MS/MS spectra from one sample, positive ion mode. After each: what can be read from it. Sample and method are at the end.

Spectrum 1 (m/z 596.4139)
137.0591 24 C8H9O2+
141.0210 3
161.0603 4 C10H9O2+
203.0674 2
277.0688 3
402.0901 2
402.1941 4
403.3562 90 C27H47O2+
468.3599 6
525.3755 4 C30H53O7+ loss of C3H5NO
543.3659 21 C33H51O6+ loss of 2 H2O + NH3
543.3943 4
579.3872 2
596.4159 100 precursor
Interpretation: C33H58NO8+; most likely C33H54O8 as [M+NH4]+. No structure assigned. tR 2.9 min.

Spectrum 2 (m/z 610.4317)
141.0175 2
151.0749 44 C9H11O2+
175.0767 4
291.0836 2
417.3709 100 C28H49O2+
441.3728 5 C30H49O2+
482.3749 11 C32H50O3+•
513.3946 2
557.3812 25 C34H53O6+ loss of 2 H2O + NH3
593.4065 5 C34H57O8+ loss of NH3
610.4294 100 precursor
Interpretation: C34H60NO8+; most likely C34H56O8 as [M+NH4]+. No structure assigned. Class: Prenol lipids. tR 3.0 min.
Ranked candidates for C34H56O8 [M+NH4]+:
Cc1c(OC2OC(C(=O)O)C(O)C(O)C2O)cc2c(c1C)OC(C)(CCCC(C)CCCC(C)CCCC(C)C)CC2 (in silico), p=19%
none of these, p=81%

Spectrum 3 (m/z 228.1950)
55.0584 6
67.0571 17
79.0561 6
81.0716 16
83.0865 11 C6H11+
93.0702 7 C7H9+
95.0875 26
109.1032 9
119.0878 8
123.0837 6
123.1194 9
127.0872 7
137.0968 7
151.1456 6
175.1477 54 C13H19+ loss of 2 H2O + NH3
193.1589 29 C13H21O+ loss of H2O + NH3
211.1691 28 C13H23O2+ loss of NH3
228.1958 100 precursor
Interpretation: The ion is C13H26NO2+. tR 3.3 min.

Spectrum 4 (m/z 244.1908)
55.0586 15
69.0720 10
81.0711 8
83.0867 15
95.0858 10 C7H11+
97.1053 17
101.0085 8
107.0871 10
121.1018 10 C9H13+
143.0538 11
163.1480 50 C12H19+ loss of CH7NO3
173.1301 9
181.1582 38 C12H21O+ loss of CH5NO2
198.1858 22 C12H24NO+ loss of CH2O2
226.1797 25 C13H24NO2+ loss of H2O
227.1290 13
227.1639 80 C13H23O3+ loss of NH3
244.1907 100 precursor
Interpretation: The ion is C13H26NO3+. tR 3.3 min.
Ranked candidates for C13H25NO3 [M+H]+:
13-amino-13-oxotridecanoic acid, NC(=O)CCCCCCCCCCCC(=O)O (in silico), p=11%
none of these, p=89%

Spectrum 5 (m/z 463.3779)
137.0600 5 C8H9O2+
139.0759 6 C8H11O2+
149.0599 3
165.0543 3
177.0908 32 C11H13O2+
179.0725 4
203.1074 3
291.1927 2
307.3010 3
319.2228 2
385.3507 4
399.3603 12 C28H47O+ loss of CH2O2 + H2O
403.3554 19 C27H47O2+ loss of C2H4O2
409.3434 3
417.3702 16
427.3549 22 C29H47O2+ loss of 2 H2O
445.3658 86 C29H49O3+ loss of H2O
463.3766 100 precursor
Interpretation: C29H51O4+; most likely C29H50O4 as [M+H]+. No structure assigned. tR 3.4 min.
Ranked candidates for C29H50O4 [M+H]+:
CC1=C(C)C(=O)C2(CCC(C)(O)CCCC(C)CCCC(C)CCCC(C)C)OC2(C)C1=O, p=12%
Alpha-Tocospiro A, CC(=O)C1(O)C(C)=C(C)C(=O)C12CCC(C)(CCCC(C)CCCC(C)CCCC(C)C)O2, p=11%
CC1=C(CCC(C)(O)CCCC(C)CCCC(C)CCCC(C)C)C(=O)C2(C)OC2(C)C1=O, p=11%
CC(=O)C12OC(C)(CCCC(C)CCCC(C)CCCC(C)C)CCC1(O)C(=O)C(C)=C2C, p=5%
CC1=C2CCC(C)(CCCC(C)CCCC(C)CCCC(C)C)OC23OC3(C)C(C)(O)C1=O, p=3%
none of these, p=58%

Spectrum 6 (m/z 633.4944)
86.0974 1
116.9671 5
184.0726 48 C5H15NO4P+
185.1398 1
195.0346 32
483.1133 2
498.1493 6
571.1863 3
616.1738 6
633.4966 100 precursor
Interpretation: [M+H]+ of SM 29:1;O2, C34H69N2O6P (rule-based lipid annotation). Only the total of carbons and double bonds is known. tR 3.9 min.

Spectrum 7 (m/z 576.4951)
81.0746 2
95.0883 5
147.1192 3
173.1320 4
209.1477 3
249.1866 2
279.2330 39 C18H31O2+
279.2548 5
291.2391 2
313.2469 2
411.3608 3
413.3631 2
431.3582 2
447.3544 6
541.4641 19 C36H61O3+ loss of H2O + NH3
558.4570 2
559.4693 100 C36H63O4+ loss of NH3
576.4955 90 precursor
Interpretation: C36H66NO4+; most likely C36H62O4 as [M+NH4]+. No structure assigned. tR 4.0 min.

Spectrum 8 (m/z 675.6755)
184.0733 5
303.3045 5 C22H39+
321.3149 12 C22H41O+
338.3421 100 C22H44NO+
675.6753 34 precursor
Interpretation: The ion is C44H87N2O2+. Class: Fatty Acyls. tR 4.5 min.

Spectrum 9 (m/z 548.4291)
147.0806 2
149.0972 3
153.0899 2
165.0917 23 C10H13O2+
265.1061 39 C14H17O5+
431.3867 18 C29H51O2+
513.3956 9 C33H53O4+ loss of H2O + NH3
531.4024 100 C33H55O5+ loss of NH3
532.4147 3
548.4304 21 precursor
Interpretation: [M+NH4]+ of C33H54O5: vitamin e succinate, Cc1c(C)c2c(c(C)c1OC(=O)CCC(=O)O)CCC(C)(CCCC(C)CCCC(C)CCCC(C)C)O2, or an isomer much like it. tR 4.6 min.
Ranked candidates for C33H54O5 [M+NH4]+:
vitamin e succinate, Cc1c(C)c2c(c(C)c1OC(=O)CCC(=O)O)CCC(C)(CCCC(C)CCCC(C)CCCC(C)C)O2, p=91%
none of these, p=9%

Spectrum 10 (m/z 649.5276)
175.0198 6
184.0724 69 C5H15NO4P+
223.0504 23
241.0612 4
271.2064 9 C19H27O+
279.1146 17 C15H20O3P+
297.1243 11
299.1446 4
335.1741 9
377.0902 4
397.0593 12
433.1563 8
453.1214 40
509.1851 84
565.2405 13
565.2637 5
621.3084 23
649.5256 100 precursor
Interpretation: sphingomyelin; SM 30:0;O2; C35H73N2O6P; [M+H]+. Sum composition; the individual chains are not resolved. tR 4.7 min.

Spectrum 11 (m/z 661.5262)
125.0001 2
184.0737 84 C5H15NO4P+
643.5187 2
661.5283 100 precursor
Interpretation: C36H74N2O6P+; most likely C36H73N2O6P as [M+H]+. No structure assigned. Class: Sphingolipids. tR 4.7 min.

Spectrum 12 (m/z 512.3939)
125.0597 21 C7H9O2+
335.3332 6
373.3543 18
375.3270 32 C25H43O2+
379.3537 19
381.3365 9 C24H45O3+
389.3365 7
391.3592 20 C26H47O2+
407.3532 67 C26H47O3+
409.3322 6 C25H45O4+
417.3434 15
421.3689 15 C27H49O3+ loss of C2H5NO3
435.3435 52
449.3631 18 C28H49O4+ loss of CH5NO2
449.3718 6
477.3621 14
495.3673 47 C29H51O6+ loss of NH3
512.3918 100 precursor
Interpretation: The ion is C29H54NO6+. tR 4.9 min.

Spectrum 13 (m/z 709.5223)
146.9826 1 C2H5NaO4P+
184.0730 1
526.4559 23
568.4420 2
650.4552 30 C35H66NNaO6P+ loss of C3H9N
709.5245 100 precursor
Interpretation: [M+Na]+ of SM 33:2;O2, C38H75N2O6P. tR 5.0 min.

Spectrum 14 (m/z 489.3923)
131.0861 8 C10H11+
137.0967 6 C9H13O+
149.0960 11 C10H13O+
163.0745 4 C10H11O2+
165.0926 7
177.0909 26 C11H13O2+
189.1639 4 C14H21+
191.1439 9 C13H19O+
233.1557 5
303.2345 5
317.2621 7
319.2653 5
345.2772 4 C23H37O2+
373.3083 5 C25H41O2+
383.3618 6
401.3724 5
429.3730 86 C29H49O2+ loss of C2H4O2
489.3928 100 precursor
Interpretation: The ion is C31H53O4+. tR 5.7 min.

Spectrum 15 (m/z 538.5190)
252.2692 3
264.2704 71
282.2858 9
490.4916 2
502.4913 10
520.5082 100 C34H66NO2+ loss of H2O
Interpretation: The ion is C34H68NO3+. Another ion of the same compound would help confirm this. tR 5.9 min.

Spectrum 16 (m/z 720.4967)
81.0785 2
184.0711 26
185.0776 1
198.0850 1
251.2352 6
336.2327 26 C23H30NO+
385.2708 37 C18H42O6P+
385.2853 13 C22H42O3P+
579.4860 24
720.4982 100 precursor
Interpretation: The ion is C41H71NO7P+. Class: Glycerophospholipids. tR 5.9 min.

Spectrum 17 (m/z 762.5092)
184.0727 52 C5H15NO4P+
311.2594 3
502.3236 5
621.4868 100 C41H65O4+
622.4290 7
682.4437 5 C37H65NO8P+ loss of C6H8
703.4622 3
704.5786 25
Interpretation: The ion is C43H73NO8P+. Class: Glycerophospholipids. tR 5.9 min.

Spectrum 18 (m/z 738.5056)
125.0004 2
184.0738 14 C5H15NO4P+
313.2736 8 C19H37O3+
549.4883 2
597.4867 80 C39H65O4+
679.4760 2
732.5651 4
738.5162 100
Interpretation: The ion is C41H73NO8P+. tR 6.0 min.

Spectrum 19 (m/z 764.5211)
124.9996 3
184.0726 100 C5H15NO4P+
185.0768 3
337.2733 2
339.2900 3
480.3457 3
623.5016 69
706.5854 3
Interpretation: The ion is C43H75NO8P+. Class: Glycerophospholipids. tR 6.0 min.

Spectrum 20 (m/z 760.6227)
86.0986 3
125.0003 6 C2H6O4P+
184.0738 100 C5H15NO4P+
185.0762 48
186.0778 23
758.1652 10
Interpretation: ether phosphatidylcholine; PC O-35:1; C43H86NO7P; [M+H]+. tR 6.2 min.

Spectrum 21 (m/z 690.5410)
125.0020 2
184.0741 43 C5H15NO4P+
549.4842 15
690.5424 100 precursor
Interpretation: [M+H]+ of PC O-30:1, C38H76NO7P (rule-based lipid annotation). Sum composition; the individual chains are not resolved. tR 6.3 min.

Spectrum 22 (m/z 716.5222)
184.0740 12 C5H15NO4P+
575.5036 100 C37H67O4+
Interpretation: The ion is C39H75NO8P+. Class: Glycerophospholipids. tR 6.4 min.

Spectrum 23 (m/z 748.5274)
131.0876 1
184.0734 5 C5H15NO4P+
185.0777 1
292.3010 1 C20H38N+
305.2826 1
359.2578 32 C23H35O3+
361.2739 4 C23H37O3+
385.2708 1
388.2602 3 C20H39NO4P+
390.2768 17 C20H41NO4P+
464.3110 1
482.2705 2
607.5087 10 C41H67O3+
730.5168 2 C43H73NO6P+ loss of H2O
748.5285 100 precursor
Interpretation: The ion is C43H75NO7P+. Class: Glycerophospholipids. tR 6.4 min.

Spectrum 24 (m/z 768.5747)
125.0009 1
184.0742 20 C5H15NO4P+
185.0771 4
186.0790 1
339.2934 1
340.2921 1
579.5345 10 C37H71O4+
625.5149 2 C34H74O7P+
626.5220 4
627.5272 26
751.5546 1
768.5815 100 precursor
Interpretation: Level 4: C40H83NO10P+. tR 6.4 min.

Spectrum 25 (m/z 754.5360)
184.0735 50 C5H15NO4P+
203.1837 3
253.2537 3
327.2868 14
327.3196 3
330.2758 4
613.5182 100 C40H69O4+
744.5845 4
Interpretation: The ion is C42H77NO8P+. Class: Glycerophospholipids. tR 6.6 min.

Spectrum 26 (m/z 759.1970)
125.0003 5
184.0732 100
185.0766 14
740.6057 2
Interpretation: Unknown. tR 6.7 min.

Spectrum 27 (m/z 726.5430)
337.2735 38 C21H37O3+
390.2766 20 C20H41NO4P+
460.2819 2
585.5241 66 C39H69O3+
708.5275 1
726.5434 100 precursor
Interpretation: [M+H]+ of PE O-36:4, C41H76NO7P. tR 6.8 min.

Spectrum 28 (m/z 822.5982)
124.9992 11 C2H6O4P+
184.0726 100 C5H15NO4P+
185.0741 8
186.0809 4
506.3630 4
524.3634 2
524.3929 4
810.5945 49
820.0054 3
Interpretation: The ion is C47H85NO8P+. Class: Glycerophospholipids. tR 6.8 min.

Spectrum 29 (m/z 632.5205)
81.0718 5
123.1183 5
135.0796 5 C9H11O+
261.2216 3
335.2575 74 C21H35O3+
337.2750 66 C21H37O3+
337.2997 4
339.2879 3
523.4438 12
597.4810 82
597.5021 26
615.4985 100 C39H67O5+ loss of NH3
632.5219 78 precursor
Interpretation: C39H70NO5+; most likely C39H66O5 as [M+NH4]+. No structure assigned. Class: Glycerolipids. tR 6.9 min.

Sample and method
Source: Homo sapiens
Study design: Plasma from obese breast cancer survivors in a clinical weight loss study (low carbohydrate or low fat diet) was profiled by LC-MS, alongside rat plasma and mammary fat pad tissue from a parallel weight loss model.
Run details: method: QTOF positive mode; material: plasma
Project: Metabolomics Workbench ST000661 - GNPS - CHOICE clinical weight loss study
